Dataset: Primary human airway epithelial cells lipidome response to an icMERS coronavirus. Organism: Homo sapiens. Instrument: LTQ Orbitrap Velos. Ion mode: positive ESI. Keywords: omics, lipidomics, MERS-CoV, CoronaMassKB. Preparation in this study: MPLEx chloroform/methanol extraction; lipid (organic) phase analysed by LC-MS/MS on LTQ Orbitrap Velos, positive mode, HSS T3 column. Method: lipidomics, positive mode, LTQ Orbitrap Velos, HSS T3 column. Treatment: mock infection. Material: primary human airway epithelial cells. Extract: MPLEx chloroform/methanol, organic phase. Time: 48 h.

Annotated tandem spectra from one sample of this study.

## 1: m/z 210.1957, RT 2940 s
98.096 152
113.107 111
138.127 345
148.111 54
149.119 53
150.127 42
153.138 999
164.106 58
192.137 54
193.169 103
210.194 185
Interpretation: C12H24N3+; most likely C12H23N3 as [M+H]+. No structure assigned. (p = 0.85).
Fragment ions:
  210.194 C12H24N3+ (precursor)
  193.169 C12H21N2+ loss of NH3
  153.138 C9H17N2+ loss of C3H7N
  150.127 C10H16N+ loss of C2H8N2
  138.127 C9H16N+ loss of C3H8N2
  113.107 C6H13N2+ loss of C6H11N
  98.096 C6H12N+

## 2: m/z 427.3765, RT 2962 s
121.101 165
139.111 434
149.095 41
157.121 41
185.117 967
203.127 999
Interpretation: C26H51O4+; most likely C26H50O4 as [M+H]+. No structure assigned. Class: Fatty Acyls. (p = 1.00).
Chance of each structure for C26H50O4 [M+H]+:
  bis (2ethylhexyl) sebacate, CCCCC(CC)COC(=O)CCCCCCCCC(=O)OCC(CC)CCCC (0.22)
  Dioctyl sebacate, CCCCCCCCOC(=O)CCCCCCCCC(=O)OCCCCCCCC (0.09)
  something else (0.69)
Fragment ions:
  203.127 C10H19O4+
  185.117 C10H17O3+
  157.121 C9H17O2+
  149.095 C10H13O+
  139.111 C9H15O+
  121.101 C9H13+

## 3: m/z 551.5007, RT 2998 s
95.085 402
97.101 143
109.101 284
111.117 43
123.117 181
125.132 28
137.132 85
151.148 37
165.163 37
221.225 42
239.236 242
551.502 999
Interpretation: Composition C35H67O4+; not identified further. Class: Glycerolipids. (p = 1.00).
Fragment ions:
  551.502 C35H67O4+ (precursor)
  239.236 C16H31O+
  221.225 C16H29+
  165.163 C12H21+
  151.148 C11H19+
  137.132 C10H17+
  125.132 C9H17+
  123.117 C9H15+
  111.117 C8H15+
  109.101 C8H13+
  97.101 C7H13+
  95.085 C7H11+

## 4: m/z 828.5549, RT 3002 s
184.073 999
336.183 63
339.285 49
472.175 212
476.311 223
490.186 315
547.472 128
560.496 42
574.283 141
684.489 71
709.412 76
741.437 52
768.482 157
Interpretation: phosphatidylcholine; PC 40:9; C48H78NO8P; [M+H]+. Only the total of carbons and double bonds is known.
Fragment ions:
  547.472 C35H63O4+
  476.311 C24H47NO6P+
  184.073 C5H15NO4P+

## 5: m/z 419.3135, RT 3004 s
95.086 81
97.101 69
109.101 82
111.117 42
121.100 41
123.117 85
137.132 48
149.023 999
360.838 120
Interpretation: Composition C26H43O4+; not identified further. (p = 0.97).
Fragment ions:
  149.023 C8H5O3+
  137.132 C10H17+
  123.117 C9H15+
  121.100 C9H13+
  111.117 C8H15+
  109.101 C8H13+
  97.101 C7H13+
  95.086 C7H11+

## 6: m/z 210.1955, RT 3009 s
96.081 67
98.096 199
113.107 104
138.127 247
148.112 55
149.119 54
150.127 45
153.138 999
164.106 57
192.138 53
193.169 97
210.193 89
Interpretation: C12H24N3+; most likely C12H23N3 as [M+H]+. No structure assigned. (p = 0.85).
Fragment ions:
  193.169 C12H21N2+ loss of NH3
  153.138 C9H17N2+ loss of C3H7N
  150.127 C10H16N+ loss of C2H8N2
  138.127 C9H16N+ loss of C3H8N2
  113.107 C6H13N2+ loss of C6H11N
  98.096 C6H12N+
  96.081 C6H10N+

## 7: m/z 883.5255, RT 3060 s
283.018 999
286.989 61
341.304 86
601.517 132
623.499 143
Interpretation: C45H81NaO13P+; most likely C45H81O13P as [M+Na]+. No structure assigned. (p = 0.95).
Fragment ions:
  341.304 C21H41O3+
  283.018 C6H13NaO9P+

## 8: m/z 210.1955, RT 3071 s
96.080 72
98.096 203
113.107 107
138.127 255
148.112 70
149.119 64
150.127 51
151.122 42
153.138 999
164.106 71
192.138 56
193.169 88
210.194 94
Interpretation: C12H24N3+; most likely C12H23N3 as [M+H]+. No structure assigned. (p = 0.85).
Fragment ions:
  210.194 C12H24N3+ (precursor)
  193.169 C12H21N2+ loss of NH3
  153.138 C9H17N2+ loss of C3H7N
  151.122 C9H15N2+ loss of C3H9N
  150.127 C10H16N+ loss of C2H8N2
  138.127 C9H16N+ loss of C3H8N2
  113.107 C6H13N2+ loss of C6H11N
  98.096 C6H12N+
  96.080 C6H10N+

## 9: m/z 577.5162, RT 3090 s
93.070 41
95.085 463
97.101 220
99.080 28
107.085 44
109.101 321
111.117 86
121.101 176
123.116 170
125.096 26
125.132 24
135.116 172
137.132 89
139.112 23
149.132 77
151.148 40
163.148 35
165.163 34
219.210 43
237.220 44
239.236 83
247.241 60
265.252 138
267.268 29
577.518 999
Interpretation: Composition C37H69O4+; not identified further. Class: Glycerolipids. (p = 1.00).
Fragment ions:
  577.518 C37H69O4+ (precursor)
  267.268 C18H35O+
  265.252 C18H33O+
  247.241 C18H31+
  239.236 C16H31O+
  237.220 C16H29O+
  219.210 C16H27+
  165.163 C12H21+
  163.148 C12H19+
  151.148 C11H19+
  149.132 C11H17+
  139.112 C9H15O+
  137.132 C10H17+
  135.116 C10H15+
  125.132 C9H17+
  125.096 C8H13O+
  123.116 C9H15+
  121.101 C9H13+
  111.117 C8H15+
  109.101 C8H13+
  107.085 C8H11+
  99.080 C6H11O+
  97.101 C7H13+
  95.085 C7H11+
  93.070 C7H9+

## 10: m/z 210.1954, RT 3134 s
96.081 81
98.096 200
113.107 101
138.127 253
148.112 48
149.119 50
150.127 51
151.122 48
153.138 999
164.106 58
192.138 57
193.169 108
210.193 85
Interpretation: C12H24N3+; most likely C12H23N3 as [M+H]+. No structure assigned. (p = 0.85).
Fragment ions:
  193.169 C12H21N2+ loss of NH3
  153.138 C9H17N2+ loss of C3H7N
  151.122 C9H15N2+ loss of C3H9N
  150.127 C10H16N+ loss of C2H8N2
  138.127 C9H16N+ loss of C3H8N2
  113.107 C6H13N2+ loss of C6H11N
  98.096 C6H12N+
  96.081 C6H10N+

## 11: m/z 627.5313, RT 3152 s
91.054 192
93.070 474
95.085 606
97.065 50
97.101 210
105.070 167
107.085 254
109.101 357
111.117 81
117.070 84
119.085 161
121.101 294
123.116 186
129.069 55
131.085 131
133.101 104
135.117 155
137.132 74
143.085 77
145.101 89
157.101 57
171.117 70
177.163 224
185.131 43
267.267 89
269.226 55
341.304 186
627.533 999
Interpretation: C41H71O4+; most likely C41H72O5 as [M+H-H2O]+. No structure assigned. (p = 0.95).
Fragment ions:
  627.533 C41H71O4+ (precursor)
  341.304 C21H41O3+
  269.226 C20H29+
  267.267 C18H35O+
  185.131 C14H17+
  177.163 C13H21+
  171.117 C13H15+
  157.101 C12H13+
  145.101 C11H13+
  143.085 C11H11+
  137.132 C10H17+
  135.117 C10H15+
  133.101 C10H13+
  131.085 C10H11+
  129.069 C10H9+
  123.116 C9H15+
  121.101 C9H13+
  119.085 C9H11+
  117.070 C9H9+
  111.117 C8H15+
  109.101 C8H13+
  107.085 C8H11+
  105.070 C8H9+
  97.101 C7H13+
  97.065 C6H9O+
  95.085 C7H11+
  93.070 C7H9+
  91.054 C7H7+

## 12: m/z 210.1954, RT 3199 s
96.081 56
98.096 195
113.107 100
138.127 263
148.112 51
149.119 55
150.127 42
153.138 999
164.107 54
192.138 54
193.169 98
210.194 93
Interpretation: C12H24N3+; most likely C12H23N3 as [M+H]+. No structure assigned. (p = 0.85).
Fragment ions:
  210.194 C12H24N3+ (precursor)
  193.169 C12H21N2+ loss of NH3
  153.138 C9H17N2+ loss of C3H7N
  150.127 C10H16N+ loss of C2H8N2
  138.127 C9H16N+ loss of C3H8N2
  113.107 C6H13N2+ loss of C6H11N
  98.096 C6H12N+
  96.081 C6H10N+

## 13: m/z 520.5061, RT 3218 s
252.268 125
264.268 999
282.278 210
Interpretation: Lipid: Cer 18:1;O2/16:0 (C34H67NO3, [M+H-H2O]+).
Fragment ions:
  282.278 C18H36NO+
  264.268 C18H34N+
  252.268 C17H34N+

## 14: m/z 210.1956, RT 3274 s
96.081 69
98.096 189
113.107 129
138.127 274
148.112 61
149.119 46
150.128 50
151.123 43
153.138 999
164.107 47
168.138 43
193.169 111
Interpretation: C12H24N3+; most likely C12H23N3 as [M+H]+. No structure assigned. (p = 0.85).
Fragment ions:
  193.169 C12H21N2+ loss of NH3
  153.138 C9H17N2+ loss of C3H7N
  151.123 C9H15N2+ loss of C3H9N
  150.128 C10H16N+ loss of C2H8N2
  138.127 C9H16N+ loss of C3H8N2
  113.107 C6H13N2+ loss of C6H11N
  98.096 C6H12N+
  96.081 C6H10N+

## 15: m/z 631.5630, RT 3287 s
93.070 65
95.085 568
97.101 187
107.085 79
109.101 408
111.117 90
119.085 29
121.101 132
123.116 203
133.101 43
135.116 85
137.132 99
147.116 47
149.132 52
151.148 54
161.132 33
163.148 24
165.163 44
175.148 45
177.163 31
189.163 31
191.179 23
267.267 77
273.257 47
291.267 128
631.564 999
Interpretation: Best ion formula, uncertain: C41H75O4+.
Fragment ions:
  631.564 C41H75O4+ (precursor)
  291.267 C20H35O+
  273.257 C20H33+
  267.267 C18H35O+
  191.179 C14H23+
  189.163 C14H21+
  177.163 C13H21+
  175.148 C13H19+
  165.163 C12H21+
  163.148 C12H19+
  161.132 C12H17+
  151.148 C11H19+
  149.132 C11H17+
  147.116 C11H15+
  137.132 C10H17+
  135.116 C10H15+
  133.101 C10H13+
  123.116 C9H15+
  121.101 C9H13+
  119.085 C9H11+
  111.117 C8H15+
  109.101 C8H13+
  107.085 C8H11+
  97.101 C7H13+
  95.085 C7H11+
  93.070 C7H9+

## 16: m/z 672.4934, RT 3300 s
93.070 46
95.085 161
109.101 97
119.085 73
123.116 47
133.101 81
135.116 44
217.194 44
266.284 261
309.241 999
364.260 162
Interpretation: C37H71NO7P+; most likely C37H70NO7P as [M+H]+. No structure assigned. (p = 0.99).
Fragment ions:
  364.260 C18H39NO4P+
  309.241 C19H33O3+
  266.284 C18H36N+
  217.194 C16H25+
  135.116 C10H15+
  133.101 C10H13+
  123.116 C9H15+
  119.085 C9H11+
  109.101 C8H13+
  95.085 C7H11+
  93.070 C7H9+

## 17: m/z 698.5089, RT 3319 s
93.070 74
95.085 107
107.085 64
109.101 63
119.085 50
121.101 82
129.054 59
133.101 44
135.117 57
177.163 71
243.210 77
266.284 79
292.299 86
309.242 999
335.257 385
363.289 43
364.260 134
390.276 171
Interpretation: Composition C39H73NO7P+; not identified further. (p = 1.00).
Fragment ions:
  390.276 C20H41NO4P+
  364.260 C18H39NO4P+
  363.289 C23H39O3+
  335.257 C21H35O3+
  309.242 C19H33O3+
  292.299 C20H38N+
  266.284 C18H36N+
  243.210 C18H27+
  177.163 C13H21+
  135.117 C10H15+
  133.101 C10H13+
  129.054 C6H9O3+
  121.101 C9H13+
  119.085 C9H11+
  109.101 C8H13+
  107.085 C8H11+
  95.085 C7H11+
  93.070 C7H9+

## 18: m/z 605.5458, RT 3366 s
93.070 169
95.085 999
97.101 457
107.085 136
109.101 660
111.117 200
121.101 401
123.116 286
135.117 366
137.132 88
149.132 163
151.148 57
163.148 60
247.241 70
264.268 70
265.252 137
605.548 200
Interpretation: C39H73O4+; most likely C39H74O5 as [M+H-H2O]+. No structure assigned. (p = 0.95).
Fragment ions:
  605.548 C39H73O4+ (precursor)
  265.252 C18H33O+
  247.241 C18H31+
  163.148 C12H19+
  151.148 C11H19+
  149.132 C11H17+
  137.132 C10H17+
  135.117 C10H15+
  123.116 C9H15+
  121.101 C9H13+
  111.117 C8H15+
  109.101 C8H13+
  107.085 C8H11+
  97.101 C7H13+
  95.085 C7H11+
  93.070 C7H9+

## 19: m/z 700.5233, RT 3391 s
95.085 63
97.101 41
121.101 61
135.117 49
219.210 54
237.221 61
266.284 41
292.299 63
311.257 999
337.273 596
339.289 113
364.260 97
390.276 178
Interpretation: C39H75NO7P+; most likely C39H74NO7P as [M+H]+. No structure assigned. Class: Glycerophospholipids. (p = 0.98).
Fragment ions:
  390.276 C20H41NO4P+
  364.260 C18H39NO4P+
  339.289 C21H39O3+
  337.273 C21H37O3+
  311.257 C19H35O3+
  292.299 C20H38N+
  266.284 C18H36N+
  237.221 C16H29O+
  219.210 C16H27+
  135.117 C10H15+
  121.101 C9H13+
  97.101 C7H13+
  95.085 C7H11+

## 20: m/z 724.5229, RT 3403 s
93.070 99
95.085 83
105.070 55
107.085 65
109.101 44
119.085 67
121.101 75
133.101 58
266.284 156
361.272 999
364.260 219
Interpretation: Composition C41H75NO7P+; not identified further. (p = 1.00).
Fragment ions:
  364.260 C18H39NO4P+
  361.272 C23H37O3+
  266.284 C18H36N+
  133.101 C10H13+
  121.101 C9H13+
  119.085 C9H11+
  109.101 C8H13+
  107.085 C8H11+
  105.070 C8H9+
  95.085 C7H11+
  93.070 C7H9+

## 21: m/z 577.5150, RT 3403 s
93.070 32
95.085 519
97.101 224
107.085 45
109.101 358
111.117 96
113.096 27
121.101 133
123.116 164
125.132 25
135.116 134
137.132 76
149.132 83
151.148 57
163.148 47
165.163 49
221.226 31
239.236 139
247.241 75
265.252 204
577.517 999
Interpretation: Composition C37H69O4+; not identified further. Class: Glycerolipids. (p = 1.00).
Fragment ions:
  577.517 C37H69O4+ (precursor)
  265.252 C18H33O+
  247.241 C18H31+
  239.236 C16H31O+
  221.226 C16H29+
  165.163 C12H21+
  163.148 C12H19+
  151.148 C11H19+
  149.132 C11H17+
  137.132 C10H17+
  135.116 C10H15+
  125.132 C9H17+
  123.116 C9H15+
  121.101 C9H13+
  113.096 C7H13O+
  111.117 C8H15+
  109.101 C8H13+
  107.085 C8H11+
  97.101 C7H13+
  95.085 C7H11+
  93.070 C7H9+

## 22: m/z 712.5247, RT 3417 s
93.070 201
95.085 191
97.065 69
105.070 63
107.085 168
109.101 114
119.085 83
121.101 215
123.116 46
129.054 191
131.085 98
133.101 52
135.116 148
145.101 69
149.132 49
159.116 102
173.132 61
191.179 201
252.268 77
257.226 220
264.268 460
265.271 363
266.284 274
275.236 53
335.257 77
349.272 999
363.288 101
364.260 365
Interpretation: Composition C40H75NO7P+; not identified further. Class: Glycerophospholipids. (p = 0.99).
Fragment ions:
  364.260 C18H39NO4P+
  363.288 C23H39O3+
  349.272 C22H37O3+
  335.257 C21H35O3+
  275.236 C19H31O+
  266.284 C18H36N+
  264.268 C18H34N+
  257.226 C19H29+
  252.268 C17H34N+
  191.179 C14H23+
  173.132 C13H17+
  159.116 C12H15+
  149.132 C11H17+
  145.101 C11H13+
  135.116 C10H15+
  133.101 C10H13+
  131.085 C10H11+
  129.054 C6H9O3+
  123.116 C9H15+
  121.101 C9H13+
  119.085 C9H11+
  109.101 C8H13+
  107.085 C8H11+
  105.070 C8H9+
  97.065 C6H9O+
  95.085 C7H11+
  93.070 C7H9+
